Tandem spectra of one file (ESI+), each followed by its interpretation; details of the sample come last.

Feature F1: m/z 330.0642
strong (>30%): 130.050 [C5H8NO3+] 84.044 [C4H6NO+]
medium (5-30%): 242.049 [C10H12NO4S+ loss of C3H4O3] 224.038 [C10H10NO3S+] 74.060 [C3H8NO+] 121.028 [C7H5O2+] 88.039 [C3H6NO2+] 206.027 [C10H8NO2S+] 125.005 [C6H5OS+] 74.006 [C2H4NS+] 288.054 [C11H14NO6S+ loss of C2H2O] 123.044 [C7H7O2+] 196.043 [C9H10NO2S+] 270.043 [C11H12NO5S+ loss of C2H4O2]
Call: Ion C13H16NO7S+, likely [M+H]+ of C13H15NO7S; structure open. Estimated probability 0.98. It comes off at 286 s.

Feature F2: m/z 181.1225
strong (>30%): 55.054 [C4H7+] 107.085 [C8H11+ loss of C3H6O2] 79.054 [C6H7+] 93.070 [C7H9+ loss of C4H8O2] 83.049 [C5H7O+ loss of C6H10O] 81.070 [C6H9+]
medium (5-30%): 67.054 [C5H7+] 69.070 [C5H9+] 91.054 [C7H7+ loss of C4H10O2] 69.033 [C4H5O+] 57.033 [C3H5O+] 135.117 [C10H15+ loss of CH2O2] 95.085 [C7H11+ loss of C4H6O2] 121.101 [C9H13+ loss of C2H4O2]
Call: Composition C11H17O2+; not identified further. Estimated probability 1.00. It comes off at 301 s.

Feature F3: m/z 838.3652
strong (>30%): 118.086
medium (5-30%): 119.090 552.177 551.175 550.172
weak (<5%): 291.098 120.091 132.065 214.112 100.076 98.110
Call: Unassigned. It comes off at 313 s.

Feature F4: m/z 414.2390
strong (>30%): 166.098 [C8H12N3O+] 184.108 [C8H14N3O2+]
medium (5-30%): 107.060 [C6H7N2+] 125.071 [C6H9N2O+] 124.087 [C6H10N3+] 74.060 [C3H8NO+]
weak (<5%): 81.045 [C4H5N2+] 269.056 142.098 255.099 95.060 70.065 294.784 140.040
Call: Tentative composition C23H32N3O4+. Estimated probability 0.61. It comes off at 338 s.

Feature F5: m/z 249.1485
strong (>30%): 159.080 [C11H11O+ loss of C4H10O2] 131.085 [C10H11+] 91.054 [C7H7+]
medium (5-30%): 111.080 [C7H11O+] 93.070 [C7H9+] 107.085 [C8H11+] 129.070 [C10H9+] 147.081 [C10H11O+] 144.057 116.062 160.088 105.070 [C8H9+] 95.049 [C6H7O+]
weak (<5%): 107.049 [C7H7O+]
Call: Ion C15H21O3+, likely [M+H]+ of C15H20O3; structure open. Estimated probability 0.83. It comes off at 344 s.

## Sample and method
Sample origin: Amycolatopsis japonicum
MS platform: Orbitrap ID-X
Study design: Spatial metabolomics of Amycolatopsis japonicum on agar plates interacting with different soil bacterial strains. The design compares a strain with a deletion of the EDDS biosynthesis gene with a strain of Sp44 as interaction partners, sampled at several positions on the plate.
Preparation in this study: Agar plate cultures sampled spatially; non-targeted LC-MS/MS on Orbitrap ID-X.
Setting: agar plate
Genotype: EDDS gene deletion mutant
Data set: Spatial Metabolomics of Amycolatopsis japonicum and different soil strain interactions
Keywords: Amycolatopsis japonicum, Soil bacteria, Metabolic interaction
MassIVE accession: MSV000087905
